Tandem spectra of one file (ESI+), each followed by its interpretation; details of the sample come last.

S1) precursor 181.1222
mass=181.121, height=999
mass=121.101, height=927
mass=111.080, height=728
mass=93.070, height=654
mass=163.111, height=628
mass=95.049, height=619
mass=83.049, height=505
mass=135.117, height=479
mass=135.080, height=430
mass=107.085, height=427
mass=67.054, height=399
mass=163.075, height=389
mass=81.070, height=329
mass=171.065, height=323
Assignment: Ion formula C11H17O2+; adduct and structure open. Estimated probability 1.00. tR 227 s.
Peak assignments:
- m/z 181.121 C11H17O2+ precursor
- m/z 163.111 C11H15O+ loss of H2O
- m/z 135.117 C10H15+ loss of CH2O2
- m/z 135.080 C9H11O+ loss of C2H6O
- m/z 121.101 C9H13+ loss of C2H4O2
- m/z 111.080 C7H11O+ loss of C4H6O
- m/z 107.085 C8H11+ loss of C3H6O2
- m/z 95.049 C6H7O+ loss of C5H10O
- m/z 93.070 C7H9+ loss of C4H8O2
- m/z 83.049 C5H7O+ loss of C6H10O
- m/z 81.070 C6H9+
- m/z 67.054 C5H7+

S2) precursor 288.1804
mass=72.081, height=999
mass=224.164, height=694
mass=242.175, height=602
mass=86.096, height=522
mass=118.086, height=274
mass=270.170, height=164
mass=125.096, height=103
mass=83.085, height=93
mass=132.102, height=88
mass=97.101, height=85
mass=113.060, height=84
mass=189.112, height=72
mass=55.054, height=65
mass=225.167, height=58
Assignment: Ion C14H26NO5+, likely [M+H]+ of C14H25NO5; structure open. Likely class: Carboxylic acids and derivatives. Estimated probability 1.00. tR 229 s.
Peak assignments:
- m/z 270.170 C14H24NO4+ loss of H2O
- m/z 242.175 C13H24NO3+ loss of CH2O2
- m/z 224.164 C13H22NO2+ loss of CH2O2 + H2O
- m/z 189.112 C9H17O4+ loss of C5H9NO
- m/z 132.102 C6H14NO2+
- m/z 125.096 C8H13O+
- m/z 118.086 C5H12NO2+
- m/z 113.060 C6H9O2+
- m/z 97.101 C7H13+
- m/z 86.096 C5H12N+
- m/z 83.085 C6H11+
- m/z 72.081 C4H10N+
- m/z 55.054 C4H7+
Structure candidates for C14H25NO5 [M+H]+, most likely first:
- CC(C)C(NC(=O)CCCCCCCC(=O)O)C(=O)O (in silico): 18%
- none of these: 82%

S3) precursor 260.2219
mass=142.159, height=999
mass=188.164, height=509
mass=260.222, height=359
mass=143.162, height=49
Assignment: Ion C14H30NO3+, likely [M+H]+ of C14H29NO3; structure open. Likely class: Carboxylic acids and derivatives. Estimated probability 0.95. tR 236 s.
Peak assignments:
- m/z 260.222 C14H30NO3+ precursor
- m/z 188.164 C10H22NO2+ loss of C4H8O
- m/z 142.159 C9H20N+
Structure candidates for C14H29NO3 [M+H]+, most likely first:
- CCCCCCCCC(NC(C)(C)CO)C(=O)O (in silico): 11%
- none of these: 89%

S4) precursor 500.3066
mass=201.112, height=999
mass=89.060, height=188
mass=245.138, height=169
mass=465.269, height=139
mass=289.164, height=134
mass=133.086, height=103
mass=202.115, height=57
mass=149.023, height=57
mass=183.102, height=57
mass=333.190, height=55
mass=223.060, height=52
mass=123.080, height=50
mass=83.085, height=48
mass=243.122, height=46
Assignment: Ion C22H46NO11+, likely [M+NH4]+ of C22H42O11; structure open. Estimated probability 0.95. tR 237 s.
Peak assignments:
- m/z 465.269 C22H41O10+ loss of H2O + NH3
- m/z 245.138 C12H21O5+
- m/z 243.122 C12H19O5+
- m/z 223.060 C11H11O5+
- m/z 201.112 C10H17O4+
- m/z 183.102 C10H15O3+
- m/z 149.023 C8H5O3+
- m/z 133.086 C6H13O3+
- m/z 123.080 C8H11O+
- m/z 89.060 C4H9O2+
- m/z 83.085 C6H11+

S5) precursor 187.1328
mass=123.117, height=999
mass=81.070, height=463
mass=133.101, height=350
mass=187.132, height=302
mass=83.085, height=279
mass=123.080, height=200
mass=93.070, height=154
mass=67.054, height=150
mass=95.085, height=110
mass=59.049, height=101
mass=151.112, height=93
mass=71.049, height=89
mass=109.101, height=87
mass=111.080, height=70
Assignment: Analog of 3-hydroxy-8-undecenoic acid (CCC=CCCCCC(O)CC(=O)O); mass difference -14.0157, -CH2. Ion C10H19O3+, neutral C10H18O3. The scaffold is a hypothesis. tR 238 s.
Peak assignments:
- m/z 187.132 C10H19O3+ precursor
- m/z 151.112 C10H15O+ loss of 2 H2O
- m/z 133.101 C10H13+ loss of 3 H2O
- m/z 123.117 C9H15+ loss of CH2O2 + H2O
- m/z 123.080 C8H11O+ loss of C2H8O2
- m/z 109.101 C8H13+ loss of C2H6O3
- m/z 95.085 C7H11+ loss of C3H8O3
- m/z 93.070 C7H9+ loss of C3H10O3
- m/z 83.085 C6H11+
- m/z 81.070 C6H9+
- m/z 71.049 C4H7O+
- m/z 67.054 C5H7+
- m/z 59.049 C3H7O+

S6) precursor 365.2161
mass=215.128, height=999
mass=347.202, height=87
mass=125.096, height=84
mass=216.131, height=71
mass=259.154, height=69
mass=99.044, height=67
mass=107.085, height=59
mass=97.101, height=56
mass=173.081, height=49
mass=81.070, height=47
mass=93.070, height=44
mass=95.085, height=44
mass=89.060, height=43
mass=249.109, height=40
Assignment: Ion formula probably C17H33O8+. Estimated probability 0.51. tR 241 s.
Peak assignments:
- m/z 259.154 C13H23O5+
- m/z 215.128 C11H19O4+
- m/z 173.081 C8H13O4+
- m/z 125.096 C8H13O+
- m/z 107.085 C8H11+
- m/z 99.044 C5H7O2+
- m/z 97.101 C7H13+
- m/z 95.085 C7H11+
- m/z 93.070 C7H9+
- m/z 89.060 C4H9O2+
- m/z 81.070 C6H9+

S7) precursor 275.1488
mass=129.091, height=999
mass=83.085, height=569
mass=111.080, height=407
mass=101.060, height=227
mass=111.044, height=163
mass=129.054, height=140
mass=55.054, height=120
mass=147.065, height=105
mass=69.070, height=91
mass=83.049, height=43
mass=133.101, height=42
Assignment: Ion C13H23O6+, likely [M+H]+ of C13H22O6; structure open. Estimated probability 0.96. tR 242 s.
Peak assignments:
- m/z 147.065 C6H11O4+
- m/z 133.101 C10H13+
- m/z 129.091 C7H13O2+
- m/z 129.054 C6H9O3+
- m/z 111.080 C7H11O+
- m/z 111.044 C6H7O2+
- m/z 101.060 C5H9O2+
- m/z 83.085 C6H11+
- m/z 83.049 C5H7O+
- m/z 69.070 C5H9+
- m/z 55.054 C4H7+

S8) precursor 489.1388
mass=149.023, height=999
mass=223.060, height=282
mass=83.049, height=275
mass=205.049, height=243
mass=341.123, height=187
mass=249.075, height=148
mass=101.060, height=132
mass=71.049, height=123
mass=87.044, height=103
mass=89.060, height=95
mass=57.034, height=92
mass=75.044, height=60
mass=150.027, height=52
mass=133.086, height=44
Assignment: C24H25O11+ fits the precursor and fragments; [M+H]+ of C24H24O11. Structure not assigned. tR 244 s.
Peak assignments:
- m/z 341.123 C16H21O8+
- m/z 249.075 C13H13O5+
- m/z 223.060 C11H11O5+
- m/z 205.049 C11H9O4+
- m/z 149.023 C8H5O3+
- m/z 133.086 C6H13O3+
- m/z 101.060 C5H9O2+
- m/z 89.060 C4H9O2+
- m/z 87.044 C4H7O2+
- m/z 83.049 C5H7O+
- m/z 75.044 C3H7O2+
- m/z 71.049 C4H7O+
- m/z 57.034 C3H5O+

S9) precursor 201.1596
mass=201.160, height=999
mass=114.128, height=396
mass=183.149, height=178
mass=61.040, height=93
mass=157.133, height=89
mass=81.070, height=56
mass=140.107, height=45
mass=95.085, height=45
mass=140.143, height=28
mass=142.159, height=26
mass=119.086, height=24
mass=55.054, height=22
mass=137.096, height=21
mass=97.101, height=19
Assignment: Ion C10H21N2O2+, likely [M+H]+ of C10H20N2O2; structure open. Estimated probability 0.93. tR 245 s.
Peak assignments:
- m/z 201.160 C10H21N2O2+ precursor
- m/z 183.149 C10H19N2O+ loss of H2O
- m/z 157.133 C8H17N2O+ loss of C2H4O
- m/z 142.159 C9H20N+ loss of CHNO2
- m/z 140.143 C9H18N+ loss of CH3NO2
- m/z 140.107 C8H14NO+ loss of C2H7NO
- m/z 137.096 C9H13O+ loss of CH8N2O
- m/z 119.086 C9H11+ loss of CH10N2O2
- m/z 114.128 C7H16N+ loss of C3H5NO2
- m/z 97.101 C7H13+
- m/z 95.085 C7H11+
- m/z 81.070 C6H9+
- m/z 55.054 C4H7+

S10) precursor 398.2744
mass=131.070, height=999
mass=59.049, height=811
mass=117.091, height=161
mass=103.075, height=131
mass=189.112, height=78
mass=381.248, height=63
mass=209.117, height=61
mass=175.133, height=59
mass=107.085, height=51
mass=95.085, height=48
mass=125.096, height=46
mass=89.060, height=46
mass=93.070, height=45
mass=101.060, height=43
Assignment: Ion C18H40NO8+, likely [M+NH4]+ of C18H36O8; structure open. Likely class: Organooxygen compounds. Estimated probability 0.95. tR 248 s.
Peak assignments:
- m/z 381.248 C18H37O8+ loss of NH3
- m/z 209.117 C12H17O3+
- m/z 189.112 C9H17O4+
- m/z 175.133 C9H19O3+
- m/z 131.070 C6H11O3+
- m/z 125.096 C8H13O+
- m/z 117.091 C6H13O2+
- m/z 107.085 C8H11+
- m/z 103.075 C5H11O2+
- m/z 101.060 C5H9O2+
- m/z 95.085 C7H11+
- m/z 93.070 C7H9+
- m/z 89.060 C4H9O2+
- m/z 59.049 C3H7O+
Structure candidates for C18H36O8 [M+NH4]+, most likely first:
- CC(O)COC(C)COC(C)COC(C)COC(C)COC(C)C(=O)O (in silico): 20%
- CC(O)COC(C)COC(C)COC(C)C(=O)OC(C)COC(C)CO: 3%
- none of these: 77%

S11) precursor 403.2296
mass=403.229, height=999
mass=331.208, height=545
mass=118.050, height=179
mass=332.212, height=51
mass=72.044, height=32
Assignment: Ion C18H36NaO8+, likely [M+Na]+ of C18H36O8; structure open. Likely class: Carboxylic acids and derivatives. Estimated probability 0.93. tR 249 s.
Peak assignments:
- m/z 403.229 C18H36NaO8+ precursor
- m/z 331.208 C15H32NaO6+ loss of C3H4O2
Structure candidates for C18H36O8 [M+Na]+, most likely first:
- CCC(C)COCCOCCOCCOCCOCCOCCC(=O)O: 30%
- CCCCCOCCOCCOCCOCCOCCOCCC(=O)O: 30%
- none of these: 40%

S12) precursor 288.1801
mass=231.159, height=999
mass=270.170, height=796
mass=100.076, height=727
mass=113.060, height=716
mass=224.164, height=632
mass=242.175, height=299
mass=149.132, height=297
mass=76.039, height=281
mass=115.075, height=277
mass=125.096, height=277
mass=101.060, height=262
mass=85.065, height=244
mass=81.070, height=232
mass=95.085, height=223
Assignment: Ion C14H26NO5+, likely [M+H]+ of C14H25NO5; structure open. Likely class: Carboxylic acids and derivatives. Estimated probability 0.99. tR 250 s.
Peak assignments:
- m/z 270.170 C14H24NO4+ loss of H2O
- m/z 242.175 C13H24NO3+ loss of CH2O2
- m/z 231.159 C12H23O4+ loss of C2H3NO
- m/z 224.164 C13H22NO2+ loss of CH2O2 + H2O
- m/z 149.132 C11H17+
- m/z 125.096 C8H13O+
- m/z 115.075 C6H11O2+
- m/z 113.060 C6H9O2+
- m/z 101.060 C5H9O2+
- m/z 100.076 C5H10NO+
- m/z 95.085 C7H11+
- m/z 85.065 C5H9O+
- m/z 81.070 C6H9+
- m/z 76.039 C2H6NO2+
Structure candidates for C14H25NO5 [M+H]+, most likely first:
- O=C(O)CCCCCCCCCCC(=O)NCC(=O)O (in silico): 18%
- none of these: 82%

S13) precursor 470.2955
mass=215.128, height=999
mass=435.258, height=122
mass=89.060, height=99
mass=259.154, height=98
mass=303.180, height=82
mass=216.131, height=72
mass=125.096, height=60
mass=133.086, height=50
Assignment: Ion C21H44NO10+, likely [M+NH4]+ of C21H40O10; structure open. Estimated probability 0.95. tR 250 s.
Peak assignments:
- m/z 435.258 C21H39O9+ loss of H2O + NH3
- m/z 215.128 C11H19O4+
- m/z 133.086 C6H13O3+
- m/z 125.096 C8H13O+
- m/z 89.060 C4H9O2+
Structure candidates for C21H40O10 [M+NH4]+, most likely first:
- O=C(O)CCCCCCCC(=O)OCCOCCOCCOCCOCCOCCO (in silico): 19%
- none of these: 81%

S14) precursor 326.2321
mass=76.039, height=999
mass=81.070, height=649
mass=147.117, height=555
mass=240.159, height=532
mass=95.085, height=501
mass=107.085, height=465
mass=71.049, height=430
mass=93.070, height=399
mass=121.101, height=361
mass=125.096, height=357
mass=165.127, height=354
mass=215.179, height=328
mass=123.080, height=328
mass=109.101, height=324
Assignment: Ion formula C18H32NO4+; adduct and structure open. This ion alone may not settle the call. Estimated probability 0.98. tR 251 s.
Peak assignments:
- m/z 240.159 C13H22NO3+ loss of C5H10O
- m/z 215.179 C16H23+
- m/z 165.127 C11H17O+
- m/z 147.117 C11H15+
- m/z 125.096 C8H13O+
- m/z 123.080 C8H11O+
- m/z 121.101 C9H13+
- m/z 109.101 C8H13+
- m/z 107.085 C8H11+
- m/z 95.085 C7H11+
- m/z 93.070 C7H9+
- m/z 81.070 C6H9+
- m/z 76.039 C2H6NO2+
- m/z 71.049 C4H7O+

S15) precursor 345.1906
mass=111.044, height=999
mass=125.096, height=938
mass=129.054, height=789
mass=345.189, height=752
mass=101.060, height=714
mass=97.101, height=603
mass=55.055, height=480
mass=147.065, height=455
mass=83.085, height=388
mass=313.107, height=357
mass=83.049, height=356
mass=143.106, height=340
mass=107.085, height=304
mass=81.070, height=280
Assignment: Ion formula probably C17H29O7+. Estimated probability 0.84. tR 251 s.
Peak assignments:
- m/z 345.189 C17H29O7+ precursor
- m/z 147.065 C6H11O4+
- m/z 143.106 C8H15O2+
- m/z 129.054 C6H9O3+
- m/z 125.096 C8H13O+
- m/z 111.044 C6H7O2+
- m/z 107.085 C8H11+
- m/z 101.060 C5H9O2+
- m/z 97.101 C7H13+
- m/z 83.085 C6H11+
- m/z 83.049 C5H7O+
- m/z 81.070 C6H9+
- m/z 55.055 C4H7+

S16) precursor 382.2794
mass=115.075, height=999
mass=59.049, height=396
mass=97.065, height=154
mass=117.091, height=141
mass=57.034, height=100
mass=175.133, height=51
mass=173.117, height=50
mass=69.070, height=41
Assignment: Ion C18H40NO7+, likely [M+NH4]+ of C18H36O7; structure open. Likely class: Organooxygen compounds. Estimated probability 0.97. tR 252 s.
Peak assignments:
- m/z 175.133 C9H19O3+
- m/z 173.117 C9H17O3+
- m/z 117.091 C6H13O2+
- m/z 115.075 C6H11O2+
- m/z 97.065 C6H9O+
- m/z 69.070 C5H9+
- m/z 59.049 C3H7O+
- m/z 57.034 C3H5O+

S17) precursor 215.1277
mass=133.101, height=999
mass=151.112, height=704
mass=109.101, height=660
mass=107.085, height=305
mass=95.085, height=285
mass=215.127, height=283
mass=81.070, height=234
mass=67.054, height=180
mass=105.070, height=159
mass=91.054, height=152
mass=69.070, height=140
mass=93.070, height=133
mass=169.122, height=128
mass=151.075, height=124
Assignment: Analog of FA 12:2;O2; mass difference -14.0157, -CH2. So [M+H]+ of C11H18O4. Suggests one CH2 fewer (demethylated form or lower homolog). The link is tentative. May be an in-source fragment of S13. tR 253 s.
Peak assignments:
- m/z 215.127 C11H19O4+ precursor
- m/z 169.122 C10H17O2+ loss of CH2O2
- m/z 151.112 C10H15O+ loss of CH2O2 + H2O
- m/z 133.101 C10H13+ loss of CH6O4
- m/z 109.101 C8H13+
- m/z 107.085 C8H11+
- m/z 105.070 C8H9+
- m/z 95.085 C7H11+
- m/z 93.070 C7H9+
- m/z 91.054 C7H7+
- m/z 81.070 C6H9+
- m/z 69.070 C5H9+
- m/z 67.054 C5H7+

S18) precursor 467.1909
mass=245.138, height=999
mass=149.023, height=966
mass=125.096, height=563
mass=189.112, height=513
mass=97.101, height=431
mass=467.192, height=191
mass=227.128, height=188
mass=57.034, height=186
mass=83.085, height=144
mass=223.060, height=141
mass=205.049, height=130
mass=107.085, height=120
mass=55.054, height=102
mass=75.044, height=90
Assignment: The ion is best explained as C23H31O10+. tR 256 s.
Peak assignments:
- m/z 467.192 C23H31O10+ precursor
- m/z 245.138 C12H21O5+
- m/z 227.128 C12H19O4+
- m/z 223.060 C11H11O5+
- m/z 205.049 C11H9O4+
- m/z 189.112 C9H17O4+
- m/z 149.023 C8H5O3+
- m/z 125.096 C8H13O+
- m/z 107.085 C8H11+
- m/z 97.101 C7H13+
- m/z 83.085 C6H11+
- m/z 75.044 C3H7O2+
- m/z 57.034 C3H5O+
- m/z 55.054 C4H7+

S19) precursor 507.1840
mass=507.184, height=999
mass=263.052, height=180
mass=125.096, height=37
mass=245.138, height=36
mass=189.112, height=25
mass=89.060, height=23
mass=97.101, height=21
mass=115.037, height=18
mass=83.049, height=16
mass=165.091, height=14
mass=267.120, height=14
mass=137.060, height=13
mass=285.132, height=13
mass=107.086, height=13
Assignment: Ion C23H32NaO11+, likely [M+Na]+ of C23H32O11; structure open. This ion alone may not settle the call. Estimated probability 0.91. tR 256 s.
Peak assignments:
- m/z 507.184 C23H32NaO11+ precursor
- m/z 267.120 C12H20NaO5+
- m/z 263.052 C11H12NaO6+
- m/z 245.138 C12H21O5+
- m/z 189.112 C9H17O4+
- m/z 165.091 C10H13O2+
- m/z 137.060 C8H9O2+
- m/z 125.096 C8H13O+
- m/z 115.037 C3H8NaO3+
- m/z 107.086 C8H11+
- m/z 97.101 C7H13+
- m/z 89.060 C4H9O2+
- m/z 83.049 C5H7O+

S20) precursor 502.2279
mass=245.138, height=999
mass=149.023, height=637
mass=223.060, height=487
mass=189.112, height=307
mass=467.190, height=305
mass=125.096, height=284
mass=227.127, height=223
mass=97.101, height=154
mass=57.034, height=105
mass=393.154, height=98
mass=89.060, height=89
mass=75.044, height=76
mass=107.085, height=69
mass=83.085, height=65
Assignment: Ion C23H36NO11+, likely [M+NH4]+ of C23H32O11; structure open. Estimated probability 1.00. tR 256 s.
Peak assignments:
- m/z 467.190 C23H31O10+ loss of H2O + NH3
- m/z 393.154 C20H25O8+
- m/z 245.138 C12H21O5+
- m/z 227.127 C12H19O4+
- m/z 223.060 C11H11O5+
- m/z 189.112 C9H17O4+
- m/z 149.023 C8H5O3+
- m/z 125.096 C8H13O+
- m/z 107.085 C8H11+
- m/z 97.101 C7H13+
- m/z 89.060 C4H9O2+
- m/z 83.085 C6H11+
- m/z 75.044 C3H7O2+
- m/z 57.034 C3H5O+

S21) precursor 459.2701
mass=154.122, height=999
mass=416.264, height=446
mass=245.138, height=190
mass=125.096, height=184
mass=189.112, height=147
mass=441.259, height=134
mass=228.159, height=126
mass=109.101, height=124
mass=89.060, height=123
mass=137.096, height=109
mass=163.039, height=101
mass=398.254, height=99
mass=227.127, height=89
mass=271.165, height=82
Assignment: Ion C22H39N2O8+, likely [M+H]+ of C22H38N2O8; structure open. Estimated probability 0.92. tR 257 s.
Peak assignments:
- m/z 441.259 C22H37N2O7+ loss of H2O
- m/z 416.264 C21H38NO7+ loss of HNCO
- m/z 398.254 C21H36NO6+ loss of CH3NO2
- m/z 271.165 C13H23N2O4+
- m/z 245.138 C12H21O5+
- m/z 228.159 C12H22NO3+
- m/z 227.127 C12H19O4+
- m/z 189.112 C9H17O4+
- m/z 163.039 C9H7O3+
- m/z 154.122 C9H16NO+
- m/z 137.096 C9H13O+
- m/z 125.096 C8H13O+
- m/z 109.101 C8H13+
- m/z 89.060 C4H9O2+

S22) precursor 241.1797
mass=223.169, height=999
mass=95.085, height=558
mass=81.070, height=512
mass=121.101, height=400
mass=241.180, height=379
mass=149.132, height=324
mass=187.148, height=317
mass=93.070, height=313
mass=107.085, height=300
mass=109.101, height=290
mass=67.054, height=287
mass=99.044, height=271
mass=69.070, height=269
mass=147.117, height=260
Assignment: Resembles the [M+H-H2O]+ spectrum of FA 18:2;O3 (m/z 311.2217); the precursor differs by -C4H6O. Ion formula C14H25O3+. The link is tentative. tR 261 s.
Peak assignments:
- m/z 241.180 C14H25O3+ precursor
- m/z 223.169 C14H23O2+ loss of H2O
- m/z 187.148 C14H19+ loss of 3 H2O
- m/z 149.132 C11H17+ loss of C3H8O3
- m/z 147.117 C11H15+ loss of C3H10O3
- m/z 121.101 C9H13+
- m/z 109.101 C8H13+
- m/z 107.085 C8H11+
- m/z 95.085 C7H11+
- m/z 93.070 C7H9+
- m/z 81.070 C6H9+
- m/z 69.070 C5H9+
- m/z 67.054 C5H7+

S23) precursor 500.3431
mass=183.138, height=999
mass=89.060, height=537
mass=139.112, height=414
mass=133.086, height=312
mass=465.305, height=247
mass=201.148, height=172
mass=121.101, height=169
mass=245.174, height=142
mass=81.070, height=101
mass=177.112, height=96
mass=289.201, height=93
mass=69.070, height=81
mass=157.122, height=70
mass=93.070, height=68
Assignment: Ion C23H50NO10+, likely [M+NH4]+ of C23H46O10; structure open. Estimated probability 0.99. tR 264 s.
Peak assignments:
- m/z 465.305 C23H45O9+ loss of H2O + NH3
- m/z 245.174 C13H25O4+
- m/z 201.148 C11H21O3+
- m/z 183.138 C11H19O2+
- m/z 177.112 C8H17O4+
- m/z 157.122 C9H17O2+
- m/z 139.112 C9H15O+
- m/z 133.086 C6H13O3+
- m/z 121.101 C9H13+
- m/z 93.070 C7H9+
- m/z 89.060 C4H9O2+
- m/z 81.070 C6H9+
- m/z 69.070 C5H9+

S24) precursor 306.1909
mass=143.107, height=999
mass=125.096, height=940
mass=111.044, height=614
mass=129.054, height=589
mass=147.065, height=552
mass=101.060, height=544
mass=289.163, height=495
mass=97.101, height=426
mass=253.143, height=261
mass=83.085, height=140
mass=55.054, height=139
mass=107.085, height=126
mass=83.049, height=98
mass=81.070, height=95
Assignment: Ion formula C14H28NO6+; adduct and structure open. Estimated probability 1.00. tR 264 s.
Peak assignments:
- m/z 289.163 C14H25O6+ loss of NH3
- m/z 253.143 C14H21O4+ loss of 2 H2O + NH3
- m/z 147.065 C6H11O4+
- m/z 143.107 C8H15O2+
- m/z 129.054 C6H9O3+
- m/z 125.096 C8H13O+
- m/z 111.044 C6H7O2+
- m/z 107.085 C8H11+
- m/z 101.060 C5H9O2+
- m/z 97.101 C7H13+
- m/z 83.085 C6H11+
- m/z 83.049 C5H7O+
- m/z 81.070 C6H9+
- m/z 55.054 C4H7+

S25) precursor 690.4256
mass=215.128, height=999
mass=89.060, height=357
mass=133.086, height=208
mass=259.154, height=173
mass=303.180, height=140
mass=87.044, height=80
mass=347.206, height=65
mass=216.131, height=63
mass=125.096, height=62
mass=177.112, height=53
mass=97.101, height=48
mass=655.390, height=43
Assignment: Ion C31H64NO15+, likely [M+NH4]+ of C31H60O15; structure open. Estimated probability 0.96. tR 265 s.
Peak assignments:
- m/z 655.390 C31H59O14+ loss of H2O + NH3
- m/z 347.206 C17H31O7+
- m/z 303.180 C15H27O6+
- m/z 259.154 C13H23O5+
- m/z 215.128 C11H19O4+
- m/z 177.112 C8H17O4+
- m/z 133.086 C6H13O3+
- m/z 125.096 C8H13O+
- m/z 97.101 C7H13+
- m/z 89.060 C4H9O2+
- m/z 87.044 C4H7O2+
Structure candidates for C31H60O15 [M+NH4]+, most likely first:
- O=C(O)CCCCCCCC(=O)OCCOCCOCCOCCOCCOCCOCCOCCOCCOCCOCCO (in silico): 20%
- none of these: 80%

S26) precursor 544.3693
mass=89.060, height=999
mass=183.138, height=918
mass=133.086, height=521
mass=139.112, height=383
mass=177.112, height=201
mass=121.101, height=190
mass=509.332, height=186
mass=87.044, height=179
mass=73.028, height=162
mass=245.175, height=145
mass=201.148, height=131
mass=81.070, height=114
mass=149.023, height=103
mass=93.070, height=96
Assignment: Ion C25H54NO11+, likely [M+NH4]+ of C25H50O11; structure open. Estimated probability 0.96. tR 268 s.
Peak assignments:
- m/z 509.332 C25H49O10+ loss of H2O + NH3
- m/z 245.175 C13H25O4+
- m/z 201.148 C11H21O3+
- m/z 183.138 C11H19O2+
- m/z 177.112 C8H17O4+
- m/z 149.023 C8H5O3+
- m/z 139.112 C9H15O+
- m/z 133.086 C6H13O3+
- m/z 121.101 C9H13+
- m/z 93.070 C7H9+
- m/z 89.060 C4H9O2+
- m/z 87.044 C4H7O2+
- m/z 81.070 C6H9+
- m/z 73.028 C3H5O2+

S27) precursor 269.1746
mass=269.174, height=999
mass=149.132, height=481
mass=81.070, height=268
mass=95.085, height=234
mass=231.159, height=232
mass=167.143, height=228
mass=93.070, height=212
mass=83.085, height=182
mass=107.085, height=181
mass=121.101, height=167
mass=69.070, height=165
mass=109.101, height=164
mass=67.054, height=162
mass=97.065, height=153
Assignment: Level 3: related to the [M+H-H2O]+ ion of Dodecanedioic acid, O=C(O)CCCCCCCCCCC(=O)O, with +C3H4O (+56.0262 Da). That gives C15H25O4+. The link is tentative. tR 269 s.
Peak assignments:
- m/z 269.174 C15H25O4+ precursor
- m/z 167.143 C11H19O+
- m/z 149.132 C11H17+
- m/z 121.101 C9H13+
- m/z 109.101 C8H13+
- m/z 107.085 C8H11+
- m/z 97.065 C6H9O+
- m/z 95.085 C7H11+
- m/z 93.070 C7H9+
- m/z 83.085 C6H11+
- m/z 81.070 C6H9+
- m/z 69.070 C5H9+
- m/z 67.054 C5H7+

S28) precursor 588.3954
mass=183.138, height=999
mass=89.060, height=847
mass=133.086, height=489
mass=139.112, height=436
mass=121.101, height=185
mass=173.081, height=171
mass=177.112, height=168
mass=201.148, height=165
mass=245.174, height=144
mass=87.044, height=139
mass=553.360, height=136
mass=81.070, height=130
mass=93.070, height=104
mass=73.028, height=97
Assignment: Ion C27H58NO12+, likely [M+NH4]+ of C27H54O12; structure open. Estimated probability 0.97. tR 270 s.
Peak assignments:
- m/z 245.174 C13H25O4+
- m/z 201.148 C11H21O3+
- m/z 183.138 C11H19O2+
- m/z 177.112 C8H17O4+
- m/z 173.081 C8H13O4+
- m/z 139.112 C9H15O+
- m/z 133.086 C6H13O3+
- m/z 121.101 C9H13+
- m/z 93.070 C7H9+
- m/z 89.060 C4H9O2+
- m/z 87.044 C4H7O2+
- m/z 81.070 C6H9+
- m/z 73.028 C3H5O2+

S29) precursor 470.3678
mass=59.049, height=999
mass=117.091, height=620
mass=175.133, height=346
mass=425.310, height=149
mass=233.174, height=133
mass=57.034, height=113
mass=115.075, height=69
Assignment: Ion C23H52NO8+, likely [M+NH4]+ of C23H48O8; structure open. Likely class: Organooxygen compounds. Estimated probability 0.96. tR 271 s.
Peak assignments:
- m/z 425.310 C21H45O8+ loss of C2H7N
- m/z 233.174 C12H25O4+
- m/z 175.133 C9H19O3+
- m/z 117.091 C6H13O2+
- m/z 115.075 C6H11O2+
- m/z 59.049 C3H7O+
- m/z 57.034 C3H5O+
Structure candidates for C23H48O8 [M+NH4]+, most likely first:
- CCOCC(C)OCC(C)OCC(C)OCC(C)OCC(C)OCC(C)OCC(C)O: 19%
- CCOC(C)COC(C)COC(C)COC(C)COC(C)COC(C)COC(C)CO: 18%
- none of these: 63%

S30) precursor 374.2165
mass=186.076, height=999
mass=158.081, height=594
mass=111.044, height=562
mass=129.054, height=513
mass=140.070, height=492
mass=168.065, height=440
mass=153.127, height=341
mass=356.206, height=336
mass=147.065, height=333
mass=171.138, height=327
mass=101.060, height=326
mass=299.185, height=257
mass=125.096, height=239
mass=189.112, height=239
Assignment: Ion C18H32NO7+, likely [M+H]+ of C18H31NO7; structure open. Likely class: Carboxylic acids and derivatives. Estimated probability 1.00. tR 276 s.
Peak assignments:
- m/z 356.206 C18H30NO6+ loss of H2O
- m/z 299.185 C16H27O5+ loss of C2H5NO2
- m/z 189.112 C9H17O4+
- m/z 186.076 C8H12NO4+
- m/z 171.138 C10H19O2+
- m/z 168.065 C8H10NO3+
- m/z 158.081 C7H12NO3+
- m/z 153.127 C10H17O+
- m/z 147.065 C6H11O4+
- m/z 140.070 C7H10NO2+
- m/z 129.054 C6H9O3+
- m/z 125.096 C8H13O+
- m/z 111.044 C6H7O2+
- m/z 101.060 C5H9O2+

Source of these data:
Source given for the study: built environment
Acquired on: Q Exactive
Study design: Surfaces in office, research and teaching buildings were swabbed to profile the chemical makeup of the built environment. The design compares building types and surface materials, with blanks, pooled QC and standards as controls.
Extract: 50% ethanol
Material: metal surface swab
Surface location: stair_handrail
Setting: teaching building
Method: C18 positive ESI Q Exactive Plus
Data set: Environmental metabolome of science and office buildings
Tags: built environment
Accession: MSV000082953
